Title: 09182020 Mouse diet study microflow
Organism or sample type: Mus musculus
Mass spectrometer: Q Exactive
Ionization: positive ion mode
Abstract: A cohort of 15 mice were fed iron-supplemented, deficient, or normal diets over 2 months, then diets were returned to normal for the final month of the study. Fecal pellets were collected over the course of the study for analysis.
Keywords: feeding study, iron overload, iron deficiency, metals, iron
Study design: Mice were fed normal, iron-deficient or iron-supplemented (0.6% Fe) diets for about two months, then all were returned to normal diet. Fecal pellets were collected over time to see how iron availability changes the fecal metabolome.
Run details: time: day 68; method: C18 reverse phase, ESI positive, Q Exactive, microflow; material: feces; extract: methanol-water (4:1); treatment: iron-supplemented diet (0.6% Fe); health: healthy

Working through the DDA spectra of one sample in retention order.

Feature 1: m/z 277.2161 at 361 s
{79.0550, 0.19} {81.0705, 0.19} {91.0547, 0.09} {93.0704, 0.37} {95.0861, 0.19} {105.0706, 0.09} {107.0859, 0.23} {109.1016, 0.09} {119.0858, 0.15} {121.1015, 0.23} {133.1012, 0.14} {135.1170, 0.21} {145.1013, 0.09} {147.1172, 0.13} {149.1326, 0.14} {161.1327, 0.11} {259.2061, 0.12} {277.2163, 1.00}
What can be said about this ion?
Composition C18H29O2+; not identified further. Confidence 1.00.
Annotated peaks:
79.0550 C6H7+
81.0705 C6H9+
91.0547 C7H7+
93.0704 C7H9+
95.0861 C7H11+
105.0706 C8H9+
107.0859 C8H11+
109.1016 C8H13+
119.0858 C9H11+
145.1013 C11H13+
149.1326 C11H17+
161.1327 C12H17+
259.2061 C18H27O+
277.2163 C18H29O2+ (precursor)

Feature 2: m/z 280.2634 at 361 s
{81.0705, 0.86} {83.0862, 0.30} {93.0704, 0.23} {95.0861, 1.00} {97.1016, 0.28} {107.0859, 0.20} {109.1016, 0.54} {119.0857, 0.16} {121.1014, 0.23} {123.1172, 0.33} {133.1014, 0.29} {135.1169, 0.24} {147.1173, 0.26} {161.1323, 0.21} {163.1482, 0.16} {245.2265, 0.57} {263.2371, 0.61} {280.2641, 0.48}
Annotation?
Composition C18H34NO+; not identified further. Class: Fatty Acyls. Confidence 0.99.
Annotated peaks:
81.0705 C6H9+
83.0862 C6H11+
93.0704 C7H9+
95.0861 C7H11+
97.1016 C7H13+
107.0859 C8H11+
109.1016 C8H13+
119.0857 C9H11+
123.1172 C9H15+
163.1482 C12H19+
245.2265 C18H29+
263.2371 C18H31O+
280.2641 C18H34NO+ (precursor)

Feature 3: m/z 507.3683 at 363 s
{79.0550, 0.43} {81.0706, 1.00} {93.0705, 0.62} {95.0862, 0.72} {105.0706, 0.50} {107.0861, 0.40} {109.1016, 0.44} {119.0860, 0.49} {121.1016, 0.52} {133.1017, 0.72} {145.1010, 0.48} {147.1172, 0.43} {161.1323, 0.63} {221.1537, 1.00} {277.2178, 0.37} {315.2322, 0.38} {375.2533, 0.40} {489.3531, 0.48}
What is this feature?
Composition C30H51O6+; not identified further. Confidence 0.99.
Annotated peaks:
79.0550 C6H7+
81.0706 C6H9+
93.0705 C7H9+
95.0862 C7H11+
105.0706 C8H9+
107.0861 C8H11+
109.1016 C8H13+
119.0860 C9H11+
145.1010 C11H13+
161.1323 C12H17+
221.1537 C14H21O2+
277.2178 C18H29O2+
315.2322 C21H31O2+
375.2533 C23H35O4+

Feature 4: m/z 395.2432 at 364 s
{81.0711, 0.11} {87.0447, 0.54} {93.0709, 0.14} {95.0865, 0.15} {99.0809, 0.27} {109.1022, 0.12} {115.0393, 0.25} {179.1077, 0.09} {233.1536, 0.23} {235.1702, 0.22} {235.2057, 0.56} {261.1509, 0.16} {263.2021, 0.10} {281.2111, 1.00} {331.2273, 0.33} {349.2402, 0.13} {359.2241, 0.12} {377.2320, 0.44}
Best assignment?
Tentative composition C22H35O6+. Confidence 0.83.
Annotated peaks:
81.0711 C6H9+
87.0447 C4H7O2+
93.0709 C7H9+
95.0865 C7H11+
99.0809 C6H11O+
109.1022 C8H13+
115.0393 C5H7O3+
179.1077 C11H15O2+
233.1536 C15H21O2+
235.1702 C15H23O2+
235.2057 C16H27O+
263.2021 C17H27O2+
281.2111 C17H29O3+
331.2273 C21H31O3+
359.2241 C22H31O4+

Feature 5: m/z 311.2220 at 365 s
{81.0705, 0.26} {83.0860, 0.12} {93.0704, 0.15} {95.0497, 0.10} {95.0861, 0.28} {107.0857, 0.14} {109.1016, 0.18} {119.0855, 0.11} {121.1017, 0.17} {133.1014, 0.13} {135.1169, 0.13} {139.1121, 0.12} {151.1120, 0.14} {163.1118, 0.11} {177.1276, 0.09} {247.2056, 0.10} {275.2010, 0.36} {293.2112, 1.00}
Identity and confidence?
Composition C18H31O4+; not identified further. Confidence 1.00.
Annotated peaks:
81.0705 C6H9+
83.0860 C6H11+
93.0704 C7H9+
95.0497 C6H7O+
95.0861 C7H11+
107.0857 C8H11+
109.1016 C8H13+
119.0855 C9H11+
139.1121 C9H15O+
151.1120 C10H15O+
163.1118 C11H15O+
177.1276 C12H17O+
247.2056 C17H27O+
275.2010 C18H27O2+
293.2112 C18H29O3+

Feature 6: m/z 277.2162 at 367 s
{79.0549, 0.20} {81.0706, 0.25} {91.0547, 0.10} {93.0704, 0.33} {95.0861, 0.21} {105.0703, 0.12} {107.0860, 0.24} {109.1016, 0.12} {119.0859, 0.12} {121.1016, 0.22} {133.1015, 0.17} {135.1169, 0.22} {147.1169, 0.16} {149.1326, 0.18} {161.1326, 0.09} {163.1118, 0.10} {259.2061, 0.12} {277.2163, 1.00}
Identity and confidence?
Composition C18H29O2+; not identified further. Possibly formed in the source. Confidence 1.00.
Annotated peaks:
79.0549 C6H7+
81.0706 C6H9+
91.0547 C7H7+
93.0704 C7H9+
95.0861 C7H11+
105.0703 C8H9+
107.0860 C8H11+
109.1016 C8H13+
119.0859 C9H11+
149.1326 C11H17+
161.1326 C12H17+
163.1118 C11H15O+
259.2061 C18H27O+
277.2163 C18H29O2+ (precursor)

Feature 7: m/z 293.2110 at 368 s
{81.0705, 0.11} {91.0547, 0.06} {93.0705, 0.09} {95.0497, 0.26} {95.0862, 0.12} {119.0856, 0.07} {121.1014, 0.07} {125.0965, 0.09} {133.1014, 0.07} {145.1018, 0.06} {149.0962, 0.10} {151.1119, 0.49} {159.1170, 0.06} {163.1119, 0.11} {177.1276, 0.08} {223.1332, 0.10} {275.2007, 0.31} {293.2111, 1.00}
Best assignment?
Composition C18H29O3+; not identified further. Confidence 1.00.
Annotated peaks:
81.0705 C6H9+
91.0547 C7H7+
93.0705 C7H9+
95.0497 C6H7O+
95.0862 C7H11+
119.0856 C9H11+
125.0965 C8H13O+
145.1018 C11H13+
149.0962 C10H13O+
151.1119 C10H15O+
159.1170 C12H15+
163.1119 C11H15O+
177.1276 C12H17O+
223.1332 C13H19O3+
275.2007 C18H27O2+
293.2111 C18H29O3+ (precursor)

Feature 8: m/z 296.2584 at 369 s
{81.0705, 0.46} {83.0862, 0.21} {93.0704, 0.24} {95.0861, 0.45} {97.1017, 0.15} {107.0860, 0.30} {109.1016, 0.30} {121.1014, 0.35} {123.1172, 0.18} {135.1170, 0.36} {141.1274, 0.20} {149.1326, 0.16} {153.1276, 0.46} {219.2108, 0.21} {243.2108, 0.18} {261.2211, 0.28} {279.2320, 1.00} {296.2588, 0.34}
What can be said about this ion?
Composition C18H34NO2+; not identified further. Confidence 1.00.
Annotated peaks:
81.0705 C6H9+
83.0862 C6H11+
93.0704 C7H9+
95.0861 C7H11+
97.1017 C7H13+
107.0860 C8H11+
109.1016 C8H13+
123.1172 C9H15+
141.1274 C9H17O+
149.1326 C11H17+
153.1276 C10H17O+
219.2108 C16H27+
243.2108 C18H27+
279.2320 C18H31O2+
296.2588 C18H34NO2+ (precursor)
